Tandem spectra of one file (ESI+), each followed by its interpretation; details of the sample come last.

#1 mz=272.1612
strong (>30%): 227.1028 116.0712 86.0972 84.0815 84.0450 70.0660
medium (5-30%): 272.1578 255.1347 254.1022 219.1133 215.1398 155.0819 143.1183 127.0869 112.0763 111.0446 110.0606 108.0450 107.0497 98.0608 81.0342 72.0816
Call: Composition C12H22N3O4+; not identified further. Confidence 0.97. RT = 2.4 min.
Peak formulas, by exact mass: 255.1347 = C12H19N2O4+ (NH3 lost); 219.1133 = C12H15N2O2+ (2 H2O + NH3 lost); 215.1398 = C10H19N2O3+ (C2H3NO lost); 155.0819 = C7H11N2O2+; 143.1183 = C7H15N2O+; 127.0869 = C6H11N2O+; 116.0712 = C5H10NO2+; 112.0763 = C6H10NO+; 111.0446 = C6H7O2+; 110.0606 = C6H8NO+; 108.0450 = C6H6NO+; 107.0497 = C7H7O+; 98.0608 = C5H8NO+; 86.0972 = C5H12N+; 84.0815 = C5H10N+; 84.0450 = C4H6NO+; 81.0342 = C5H5O+; 72.0816 = C4H10N+; 70.0660 = C4H8N+

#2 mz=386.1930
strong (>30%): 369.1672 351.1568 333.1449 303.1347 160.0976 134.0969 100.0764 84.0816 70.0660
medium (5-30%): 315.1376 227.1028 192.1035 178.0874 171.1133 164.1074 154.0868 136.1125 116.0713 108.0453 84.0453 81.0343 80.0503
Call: Best ion formula, uncertain: C17H28N3O7+. Confidence 0.79. RT = 2.4 min.
Peak formulas, by exact mass: 369.1672 = C17H25N2O7+ (NH3 lost); 351.1568 = C17H23N2O6+ (H2O + NH3 lost); 303.1347 = C16H19N2O4+ (CH9NO3 lost); 192.1035 = C11H14NO2+; 178.0874 = C10H12NO2+; 171.1133 = C8H15N2O2+; 164.1074 = C10H14NO+; 160.0976 = C7H14NO3+; 154.0868 = C8H12NO2+; 136.1125 = C9H14N+; 134.0969 = C9H12N+; 116.0713 = C5H10NO2+; 108.0453 = C6H6NO+; 100.0764 = C5H10NO+; 84.0816 = C5H10N+; 84.0453 = C4H6NO+; 81.0343 = C5H5O+; 80.0503 = C5H6N+; 70.0660 = C4H8N+

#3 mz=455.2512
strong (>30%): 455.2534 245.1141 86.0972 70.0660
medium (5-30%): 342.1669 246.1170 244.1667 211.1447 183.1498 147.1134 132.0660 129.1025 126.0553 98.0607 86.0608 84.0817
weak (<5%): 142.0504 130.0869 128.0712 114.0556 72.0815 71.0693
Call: C21H35N4O7+; most likely C21H34N4O7 as [M+H]+. No structure assigned. Confidence 1.00. RT = 2.4 min.
Peak formulas, by exact mass: 455.2534 = precursor; 342.1669 = C15H24N3O6+; 245.1141 = C10H17N2O5+; 244.1667 = C11H22N3O3+; 211.1447 = C11H19N2O2+; 183.1498 = C10H19N2O+; 147.1134 = C6H15N2O2+; 142.0504 = C6H8NO3+; 132.0660 = C5H10NO3+; 129.1025 = C6H13N2O+; 126.0553 = C6H8NO2+; 114.0556 = C5H8NO2+; 98.0607 = C5H8NO+; 86.0972 = C5H12N+; 86.0608 = C4H8NO+; 84.0817 = C5H10N+; 72.0815 = C4H10N+; 70.0660 = C4H8N+

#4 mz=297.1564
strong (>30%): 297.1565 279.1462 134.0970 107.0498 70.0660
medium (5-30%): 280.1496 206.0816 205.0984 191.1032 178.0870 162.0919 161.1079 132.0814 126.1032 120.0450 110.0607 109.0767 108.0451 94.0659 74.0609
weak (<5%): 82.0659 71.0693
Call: Best ion formula, uncertain: C13H21N4O4+. Confidence 0.56. RT = 2.5 min.
Peak formulas, by exact mass: 297.1565 = precursor; 279.1462 = C13H19N4O3+ (H2O lost); 206.0816 = C11H12NO3+ (C2H9N3O lost); 205.0984 = C11H13N2O2+ (C2H8N2O2 lost); 191.1032 = C7H15N2O4+; 178.0870 = C10H12NO2+; 162.0919 = C10H12NO+; 161.1079 = C10H13N2+; 134.0970 = C9H12N+; 132.0814 = C9H10N+; 126.1032 = C6H12N3+; 120.0450 = C7H6NO+; 110.0607 = C6H8NO+; 109.0767 = C6H9N2+; 108.0451 = C6H6NO+; 107.0498 = C7H7O+; 94.0659 = C6H8N+; 82.0659 = C5H8N+; 74.0609 = C3H8NO+; 70.0660 = C4H8N+
Chance of each structure for C13H20N4O4 [M+H]+: CNC(=N)NCCCC(C(=O)O)n1c(C=O)ccc1CO (in silico): 0.13; none of these: 0.87

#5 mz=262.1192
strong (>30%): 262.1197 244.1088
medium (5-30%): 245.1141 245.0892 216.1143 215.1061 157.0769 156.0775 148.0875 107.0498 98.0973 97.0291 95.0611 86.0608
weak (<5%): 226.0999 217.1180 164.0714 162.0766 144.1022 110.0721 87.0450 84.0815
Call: C13H16N3O3+; most likely C13H15N3O3 as [M+H]+. No structure assigned. Confidence 0.77. RT = 2.5 min.
Peak formulas, by exact mass: 262.1197 = precursor; 244.1088 = C13H14N3O2+ (H2O lost); 216.1143 = C12H14N3O+ (CH2O2 lost); 215.1061 = C12H13N3O+•; 164.0714 = C9H10NO2+ (C4H6N2O lost); 157.0769 = C10H9N2+; 156.0775 = C6H10N3O2+; 148.0875 = C8H10N3+; 110.0721 = C5H8N3+; 107.0498 = C7H7O+; 98.0973 = C6H12N+; 97.0291 = C5H5O2+; 95.0611 = C5H7N2+; 87.0450 = C4H7O2+; 86.0608 = C4H8NO+; 84.0815 = C5H10N+
Chance of each structure for C13H15N3O3 [M+H]+: O=C(O)C(Cc1cnc[nH]1)NCc1ccccc1O: 0.10; O=C(O)C(Cc1cnc[nH]1)NCc1ccc(O)cc1: 0.03; none of these: 0.87

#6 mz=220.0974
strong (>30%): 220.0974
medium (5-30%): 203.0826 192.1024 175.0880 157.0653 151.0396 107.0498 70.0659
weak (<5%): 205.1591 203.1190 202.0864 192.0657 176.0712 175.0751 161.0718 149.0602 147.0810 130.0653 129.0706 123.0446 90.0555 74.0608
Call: Composition C12H14NO3+; not identified further. Confidence 0.98. RT = 2.5 min.
Peak formulas, by exact mass: 220.0974 = precursor; 202.0864 = C12H12NO2+ (H2O lost); 192.1024 = C11H14NO2+ (CO lost); 192.0657 = C10H10NO3+ (C2H4 lost); 176.0712 = C10H10NO2+ (C2H4O lost); 157.0653 = C11H9O+ (CH5NO2 lost); 151.0396 = C8H7O3+ (C4H7N lost); 149.0602 = C9H9O2+ (C3H5NO lost); 147.0810 = C10H11O+ (C2H3NO2 lost); 130.0653 = C9H8N+ (C3H6O3 lost); 129.0706 = C10H9+ (C2H5NO3 lost); 123.0446 = C7H7O2+ (C5H7NO lost); 107.0498 = C7H7O+; 90.0555 = C3H8NO2+; 74.0608 = C3H8NO+; 70.0659 = C4H8N+

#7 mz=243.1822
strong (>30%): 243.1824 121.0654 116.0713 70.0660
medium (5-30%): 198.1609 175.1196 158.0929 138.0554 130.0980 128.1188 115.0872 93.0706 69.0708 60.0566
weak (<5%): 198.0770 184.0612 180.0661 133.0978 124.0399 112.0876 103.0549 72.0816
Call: C11H23N4O2+; most likely C11H22N4O2 as [M+H]+. No structure assigned. Confidence 0.94. RT = 2.5 min.
Peak formulas, by exact mass: 243.1824 = precursor; 198.1609 = C10H20N3O+ (CH3NO lost); 175.1196 = C6H15N4O2+ (C5H8 lost); 158.0929 = C6H12N3O2+ (C5H11N lost); 133.0978 = C5H13N2O2+; 130.0980 = C5H12N3O+; 128.1188 = C6H14N3+; 121.0654 = C8H9O+; 116.0713 = C5H10NO2+; 115.0872 = C5H11N2O+; 112.0876 = C5H10N3+; 93.0706 = C7H9+; 70.0660 = C4H8N+; 69.0708 = C5H9+
Chance of each structure for C11H22N4O2 [M+H]+: CC(C)=CCN=C(N)NCCCC(N)C(=O)O: 0.50; CC(C)=CCN(CCCC(N)C(=O)O)C(=N)N (in silico): 0.03; none of these: 0.47

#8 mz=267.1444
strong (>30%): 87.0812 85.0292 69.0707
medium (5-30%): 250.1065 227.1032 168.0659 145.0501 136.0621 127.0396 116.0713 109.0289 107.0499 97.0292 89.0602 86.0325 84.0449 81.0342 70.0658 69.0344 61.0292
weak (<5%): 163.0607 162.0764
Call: C11H23O7+; most likely C11H22O7 as [M+H]+. No structure assigned. Confidence 0.94. RT = 2.5 min.
Peak formulas, by exact mass: 145.0501 = C6H9O4+; 127.0396 = C6H7O3+; 109.0289 = C6H5O2+; 107.0499 = C7H7O+; 97.0292 = C5H5O2+; 89.0602 = C4H9O2+; 87.0812 = C5H11O+; 85.0292 = C4H5O2+; 81.0342 = C5H5O+; 69.0707 = C5H9+; 69.0344 = C4H5O+; 61.0292 = C2H5O2+
Chance of each structure for C11H22O7 [M+H]+: 2-(hydroxymethyl)-6-(4-hydroxypentoxy)oxane-3,4,5-triol, CC(O)CCCOC1OC(CO)C(O)C(O)C1O: 0.15; CC(CCO)COC1OC(CO)C(O)C(O)C1O (in silico): 0.03; none of these: 0.82

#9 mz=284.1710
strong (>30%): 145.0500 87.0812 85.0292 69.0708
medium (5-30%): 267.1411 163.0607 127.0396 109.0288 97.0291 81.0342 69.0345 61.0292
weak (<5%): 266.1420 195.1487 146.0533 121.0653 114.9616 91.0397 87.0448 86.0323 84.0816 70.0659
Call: C11H26NO7+; most likely C11H22O7 as [M+NH4]+. No structure assigned. Class: Fatty Acyls. Confidence 0.98. RT = 2.5 min.
Peak formulas, by exact mass: 145.0500 = C6H9O4+; 127.0396 = C6H7O3+; 121.0653 = C8H9O+; 109.0288 = C6H5O2+; 97.0291 = C5H5O2+; 87.0812 = C5H11O+; 87.0448 = C4H7O2+; 85.0292 = C4H5O2+; 81.0342 = C5H5O+; 69.0708 = C5H9+; 69.0345 = C4H5O+; 61.0292 = C2H5O2+

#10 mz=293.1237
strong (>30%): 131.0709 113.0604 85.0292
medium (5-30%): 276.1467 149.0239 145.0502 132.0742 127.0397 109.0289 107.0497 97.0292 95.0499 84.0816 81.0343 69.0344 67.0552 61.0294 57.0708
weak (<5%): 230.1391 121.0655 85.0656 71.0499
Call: Composition C12H21O8+; not identified further. Confidence 1.00. RT = 2.6 min.
Peak formulas, by exact mass: 149.0239 = C8H5O3+; 145.0502 = C6H9O4+; 131.0709 = C6H11O3+; 127.0397 = C6H7O3+; 113.0604 = C6H9O2+; 109.0289 = C6H5O2+; 107.0497 = C7H7O+; 97.0292 = C5H5O2+; 95.0499 = C6H7O+; 85.0292 = C4H5O2+; 81.0343 = C5H5O+; 69.0344 = C4H5O+; 67.0552 = C5H7+; 61.0294 = C2H5O2+; 57.0708 = C4H9+

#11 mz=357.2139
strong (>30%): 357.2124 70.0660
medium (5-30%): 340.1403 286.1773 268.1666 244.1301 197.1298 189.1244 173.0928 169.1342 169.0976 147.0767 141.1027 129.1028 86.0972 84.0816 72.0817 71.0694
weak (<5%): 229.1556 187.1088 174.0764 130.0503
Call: C16H29N4O5+; most likely C16H28N4O5 as [M+H]+. No structure assigned. Confidence 0.96. RT = 2.6 min.
Peak formulas, by exact mass: 357.2124 = precursor; 286.1773 = C13H24N3O4+ (C3H5NO lost); 268.1666 = C13H22N3O3+ (C3H7NO2 lost); 244.1301 = C10H18N3O4+; 229.1556 = C11H21N2O3+; 197.1298 = C10H17N2O2+; 189.1244 = C8H17N2O3+; 187.1088 = C8H15N2O3+; 174.0764 = C7H12NO4+; 173.0928 = C7H13N2O3+; 169.1342 = C9H17N2O+; 169.0976 = C8H13N2O2+; 147.0767 = C5H11N2O3+; 141.1027 = C7H13N2O+; 129.1028 = C6H13N2O+; 86.0972 = C5H12N+; 84.0816 = C5H10N+; 72.0817 = C4H10N+; 70.0660 = C4H8N+
Chance of each structure for C16H28N4O5 [M+H]+: CC(N)C(=O)N1CCCC1C(=O)NC(C(=O)NC(C)C(=O)O)C(C)C (in silico): 0.19; none of these: 0.81

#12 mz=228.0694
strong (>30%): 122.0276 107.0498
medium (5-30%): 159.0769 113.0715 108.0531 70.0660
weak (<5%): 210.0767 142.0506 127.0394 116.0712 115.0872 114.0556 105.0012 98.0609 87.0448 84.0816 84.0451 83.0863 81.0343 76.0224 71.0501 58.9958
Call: C10H14NO3S+; most likely C10H13NO3S as [M+H]+. No structure assigned. Class: Carboxylic acids and derivatives. Confidence 0.98. RT = 2.6 min.
Peak formulas, by exact mass: 122.0276 = C3H8NO2S+; 107.0498 = C7H7O+; 76.0224 = C2H6NS+; 70.0660 = C4H8N+
Chance of each structure for C10H13NO3S [M+H]+: 2-[(2-hydroxyphenyl)methylamino]-3-sulfanylpropanoic acid, O=C(O)C(CS)NCc1ccccc1O: 0.12; none of these: 0.88

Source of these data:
Organism: Cyrtopodium glutiniferum
Acquired on: Q Exactive Plus
Preparation in this study: Orchid extracts analysed on a Q Exactive Plus mass spectrometer.
Data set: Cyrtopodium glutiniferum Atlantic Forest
